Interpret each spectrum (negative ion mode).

{"SpectrumId": "S1", "SelectedIonMz": 671.4661, "Charge": "1-", "peak_mz": [78.9590, 152.9958, 202.0788, 255.2328, 279.2328, 391.2249, 409.2357, 671.4654], "relInt": [129, 215, 65, 481, 172, 231, 79, 1000], "ann": ["O3P-", "C3H6O5P-", "", "C16H31O2-", "C18H31O2-", "C19H36O6P-", "C19H38O7P-", "C37H68O8P- (precursor)"]}
ID: Head-group and chain ions give phosphatidic acid: PA 16:0_18:2, C37H69O8P, [M-H]-.

{"SpectrumId": "S2", "SelectedIonMz": 695.4659, "Charge": "1-", "peak_mz": [78.9590, 152.9958, 202.0788, 279.2329, 415.2251, 433.2355, 695.4660], "relInt": [109, 181, 43, 556, 263, 82, 1000], "ann": ["O3P-", "C3H6O5P-", "", "C18H31O2-", "C21H36O6P-", "C21H38O7P-", "C39H68O8P- (precursor)"]}
ID: Level 3: PA 18:2_18:2 | C39H69O8P | [M-H]-.

{"SpectrumId": "S3", "SelectedIonMz": 695.4659, "Charge": "1-", "peak_mz": [78.9591, 152.9959, 202.0788, 279.2331, 415.2253, 433.2360, 695.4665], "relInt": [119, 188, 48, 597, 259, 91, 1000], "ann": ["O3P-", "C3H6O5P-", "", "C18H31O2-", "C21H36O6P-", "C21H38O7P-", "C39H68O8P- (precursor)"]}
ID: Level 3: PA 18:2_18:2 | C39H69O8P | [M-H]-.

{"SpectrumId": "S4", "SelectedIonMz": 671.4661, "Charge": "1-", "peak_mz": [78.9591, 152.9960, 255.2332, 279.2332, 391.2256, 409.2362, 415.2260, 671.4665], "relInt": [107, 171, 404, 145, 221, 72, 47, 1000], "ann": ["O3P-", "C3H6O5P-", "C16H31O2-", "C18H31O2-", "C19H36O6P-", "C19H38O7P-", "C21H36O6P-", "C37H68O8P- (precursor)"]}
ID: phosphatidic acid; PA 16:0_18:2; C37H69O8P; [M-H]-.

{"SpectrumId": "S5", "SelectedIonMz": 671.4661, "Charge": "1-", "peak_mz": [78.9591, 152.9959, 255.2329, 391.2253, 671.4654], "relInt": [752, 564, 1000, 465, 519], "ann": ["O3P-", "C3H6O5P-", "C16H31O2-", "C19H36O6P-", "C37H68O8P- (precursor)"]}
ID: Ion C37H68O8P-, likely [M-H]- of C37H69O8P; structure open. Likely class: Glycerophospholipids.

{"SpectrumId": "S6", "SelectedIonMz": 671.4661, "Charge": "1-", "peak_mz": [78.9591, 152.9958, 202.0788, 255.2330, 279.2329, 391.2252, 409.2357, 415.2258, 671.4657], "relInt": [113, 187, 45, 425, 159, 227, 77, 52, 1000], "ann": ["O3P-", "C3H6O5P-", "", "C16H31O2-", "C18H31O2-", "C19H36O6P-", "C19H38O7P-", "C21H36O6P-", "C37H68O8P- (precursor)"]}
ID: PA 16:0_18:2, C37H69O8P, [M-H]-; phosphatidic acid by its class-specific fragments.

{"SpectrumId": "S7", "SelectedIonMz": 671.4661, "Charge": "1-", "peak_mz": [78.9591, 96.9697, 152.9959, 202.0788, 255.2330, 256.2367, 279.2330, 391.2253, 409.2360, 415.2256, 671.4660], "relInt": [115, 17, 197, 70, 438, 18, 154, 226, 79, 56, 1000], "ann": ["O3P-", "", "C3H6O5P-", "", "C16H31O2-", "", "C18H31O2-", "C19H36O6P-", "C19H38O7P-", "C21H36O6P-", "C37H68O8P- (precursor)"]}
ID: PA 16:0_18:2, C37H69O8P, [M-H]-; phosphatidic acid by its class-specific fragments.

{"SpectrumId": "S8", "SelectedIonMz": 671.4661, "Charge": "1-", "peak_mz": [78.9591, 152.9959, 202.0788, 255.2331, 279.2331, 391.2254, 409.2359, 415.2254, 671.4661], "relInt": [140, 224, 50, 520, 185, 263, 95, 56, 1000], "ann": ["O3P-", "C3H6O5P-", "", "C16H31O2-", "C18H31O2-", "C19H36O6P-", "C19H38O7P-", "C21H36O6P-", "C37H68O8P- (precursor)"]}
ID: Head-group and chain ions give phosphatidic acid: PA 16:0_18:2, C37H69O8P, [M-H]-.

{"SpectrumId": "S9", "SelectedIonMz": 695.4659, "Charge": "1-", "peak_mz": [78.9591, 152.9960, 202.0788, 279.2333, 280.2368, 415.2257, 433.2366, 695.4668], "relInt": [123, 193, 53, 622, 27, 280, 92, 1000], "ann": ["O3P-", "C3H6O5P-", "", "C18H31O2-", "", "C21H36O6P-", "C21H38O7P-", "C39H68O8P- (precursor)"]}
ID: [M-H]- of PA 18:2_18:2, C39H69O8P (rule-based lipid annotation). Chain lengths come from the fragments; sn-positions and double-bond positions are open.

{"SpectrumId": "S10", "SelectedIonMz": 695.4659, "Charge": "1-", "peak_mz": [78.9591, 152.9960, 202.0788, 279.2332, 280.2372, 415.2257, 433.2365, 695.4667], "relInt": [107, 170, 41, 562, 18, 258, 84, 1000], "ann": ["O3P-", "C3H6O5P-", "", "C18H31O2-", "", "C21H36O6P-", "C21H38O7P-", "C39H68O8P- (precursor)"]}
ID: Fragments are those of a phosphatidic acid. Mass fits PA 18:2_18:2, C39H69O8P, as [M-H]-.

{"SpectrumId": "S11", "SelectedIonMz": 671.4661, "Charge": "1-", "peak_mz": [78.9591, 152.9960, 202.0788, 255.2331, 279.2332, 391.2255, 409.2363, 415.2258, 671.4663], "relInt": [105, 174, 38, 390, 138, 204, 71, 50, 1000], "ann": ["O3P-", "C3H6O5P-", "", "C16H31O2-", "C18H31O2-", "C19H36O6P-", "C19H38O7P-", "C21H36O6P-", "C37H68O8P- (precursor)"]}
ID: Head-group and chain ions give phosphatidic acid: PA 16:0_18:2, C37H69O8P, [M-H]-.

{"SpectrumId": "S12", "SelectedIonMz": 671.4661, "Charge": "1-", "peak_mz": [78.9591, 152.9960, 255.2331, 391.2254, 671.4658], "relInt": [786, 603, 1000, 504, 552], "ann": ["O3P-", "C3H6O5P-", "C16H31O2-", "C19H36O6P-", "C37H68O8P- (precursor)"]}
ID: Ion C37H68O8P-, likely [M-H]- of C37H69O8P; structure open.

{"SpectrumId": "S13", "SelectedIonMz": 671.4661, "Charge": "1-", "peak_mz": [78.9590, 96.9695, 152.9958, 202.0788, 255.2327, 256.2360, 279.2327, 391.2249, 409.2356, 415.2250, 671.4653], "relInt": [113, 18, 175, 55, 412, 16, 153, 233, 79, 56, 1000], "ann": ["O3P-", "H2O4P-", "C3H6O5P-", "", "C16H31O2-", "", "C18H31O2-", "C19H36O6P-", "C19H38O7P-", "C21H36O6P-", "C37H68O8P- (precursor)"]}
ID: Lipid: PA 16:0_18:2 (C37H69O8P, [M-H]-).

{"SpectrumId": "S14", "SelectedIonMz": 671.4661, "Charge": "1-", "peak_mz": [78.9590, 96.9696, 152.9958, 202.0788, 255.2329, 256.2363, 279.2329, 391.2250, 409.2360, 415.2250, 671.4656], "relInt": [100, 16, 175, 70, 424, 14, 153, 216, 84, 46, 1000], "ann": ["O3P-", "", "C3H6O5P-", "", "C16H31O2-", "", "C18H31O2-", "C19H36O6P-", "C19H38O7P-", "C21H36O6P-", "C37H68O8P- (precursor)"]}
ID: [M-H]- of PA 16:0_18:2, C37H69O8P (rule-based lipid annotation).

{"SpectrumId": "S15", "SelectedIonMz": 671.4660, "Charge": "1-", "peak_mz": [78.9590, 96.9696, 152.9958, 202.0788, 255.2329, 256.2367, 279.2328, 391.2251, 409.2355, 415.2250, 671.4656], "relInt": [105, 16, 177, 50, 432, 16, 152, 198, 70, 46, 1000], "ann": ["O3P-", "", "C3H6O5P-", "", "C16H31O2-", "", "C18H31O2-", "C19H36O6P-", "C19H38O7P-", "C21H36O6P-", "C37H68O8P- (precursor)"]}
ID: Level 3: PA 16:0_18:2 | C37H69O8P | [M-H]-.

{"SpectrumId": "S16", "SelectedIonMz": 671.4661, "Charge": "1-", "peak_mz": [78.9591, 96.9698, 152.9961, 202.0788, 255.2332, 256.2371, 279.2332, 391.2255, 409.2362, 415.2254, 671.4666], "relInt": [91, 18, 167, 34, 389, 14, 134, 189, 66, 41, 1000], "ann": ["O3P-", "H2O4P-", "C3H6O5P-", "", "C16H31O2-", "", "C18H31O2-", "C19H36O6P-", "C19H38O7P-", "C21H36O6P-", "C37H68O8P- (precursor)"]}
ID: Level 3: PA 16:0_18:2 | C37H69O8P | [M-H]-.

{"SpectrumId": "S17", "SelectedIonMz": 671.4661, "Charge": "1-", "peak_mz": [78.9591, 96.9696, 152.9959, 202.0788, 255.2330, 256.2364, 279.2329, 391.2253, 409.2362, 415.2253, 671.4656], "relInt": [121, 17, 186, 40, 422, 17, 156, 218, 79, 52, 1000], "ann": ["O3P-", "H2O4P-", "C3H6O5P-", "", "C16H31O2-", "", "C18H31O2-", "C19H36O6P-", "C19H38O7P-", "C21H36O6P-", "C37H68O8P- (precursor)"]}
ID: Lipid: PA 16:0_18:2 (C37H69O8P, [M-H]-).

{"SpectrumId": "S18", "SelectedIonMz": 671.4661, "Charge": "1-", "peak_mz": [78.9590, 152.9957, 202.0788, 255.2328, 279.2328, 391.2249, 409.2354, 415.2252, 671.4651], "relInt": [133, 209, 74, 467, 169, 240, 88, 56, 1000], "ann": ["O3P-", "C3H6O5P-", "", "C16H31O2-", "C18H31O2-", "C19H36O6P-", "C19H38O7P-", "C21H36O6P-", "C37H68O8P- (precursor)"]}
ID: Level 3: PA 16:0_18:2 | C37H69O8P | [M-H]-.

{"SpectrumId": "S19", "SelectedIonMz": 695.4659, "Charge": "1-", "peak_mz": [78.9590, 96.9695, 152.9959, 202.0788, 279.2330, 280.2366, 415.2253, 433.2357, 695.4662], "relInt": [92, 16, 150, 57, 498, 22, 248, 77, 1000], "ann": ["O3P-", "", "C3H6O5P-", "", "C18H31O2-", "", "C21H36O6P-", "C21H38O7P-", "C39H68O8P- (precursor)"]}
ID: phosphatidic acid; PA 18:2_18:2; C39H69O8P; [M-H]-. Double-bond positions are not determined.

{"SpectrumId": "S20", "SelectedIonMz": 671.4661, "Charge": "1-", "peak_mz": [78.9591, 152.9959, 255.2330, 279.2329, 391.2253, 671.4654], "relInt": [724, 552, 1000, 296, 475, 512], "ann": ["O3P-", "C3H6O5P-", "C16H31O2-", "C18H31O2-", "C19H36O6P-", "C37H68O8P- (precursor)"]}
ID: PA 16:0_18:2, C37H69O8P, [M-H]-; phosphatidic acid by its class-specific fragments.

{"SpectrumId": "S21", "SelectedIonMz": 671.4660, "Charge": "1-", "peak_mz": [78.9591, 152.9959, 255.2330, 279.2329, 391.2252, 671.4657], "relInt": [137, 203, 501, 174, 231, 1000], "ann": ["O3P-", "C3H6O5P-", "C16H31O2-", "C18H31O2-", "C19H36O6P-", "C37H68O8P- (precursor)"]}
ID: Fragments are those of a phosphatidic acid. Mass fits PA 16:0_18:2, C37H69O8P, as [M-H]-.

{"SpectrumId": "S22", "SelectedIonMz": 671.4661, "Charge": "1-", "peak_mz": [78.9590, 152.9958, 202.0788, 255.2328, 279.2327, 391.2249, 409.2356, 415.2245, 671.4653], "relInt": [102, 171, 61, 406, 139, 196, 73, 45, 1000], "ann": ["O3P-", "C3H6O5P-", "", "C16H31O2-", "C18H31O2-", "C19H36O6P-", "C19H38O7P-", "C21H36O6P-", "C37H68O8P- (precursor)"]}
ID: PA 16:0_18:2, C37H69O8P, [M-H]-; phosphatidic acid by its class-specific fragments.

{"SpectrumId": "S23", "SelectedIonMz": 671.4660, "Charge": "1-", "peak_mz": [78.9591, 152.9959, 255.2330, 279.2330, 391.2254, 671.4661], "relInt": [109, 179, 411, 151, 229, 1000], "ann": ["O3P-", "C3H6O5P-", "C16H31O2-", "C18H31O2-", "C19H36O6P-", "C37H68O8P- (precursor)"]}
ID: phosphatidic acid; PA 16:0_18:2; C37H69O8P; [M-H]-.

{"SpectrumId": "S24", "SelectedIonMz": 695.4659, "Charge": "1-", "peak_mz": [78.9591, 152.9959, 202.0788, 279.2331, 415.2253, 433.2358, 695.4665], "relInt": [117, 188, 53, 625, 278, 84, 1000], "ann": ["O3P-", "C3H6O5P-", "", "C18H31O2-", "C21H36O6P-", "C21H38O7P-", "C39H68O8P- (precursor)"]}
ID: phosphatidic acid; PA 18:2_18:2; C39H69O8P; [M-H]-.

{"SpectrumId": "S25", "SelectedIonMz": 671.4661, "Charge": "1-", "peak_mz": [78.9590, 152.9959, 202.0788, 255.2329, 279.2328, 391.2252, 409.2357, 415.2257, 671.4656], "relInt": [116, 176, 50, 423, 148, 222, 80, 46, 1000], "ann": ["O3P-", "C3H6O5P-", "", "C16H31O2-", "C18H31O2-", "C19H36O6P-", "C19H38O7P-", "C21H36O6P-", "C37H68O8P- (precursor)"]}
ID: [M-H]- of PA 16:0_18:2, C37H69O8P (rule-based lipid annotation).
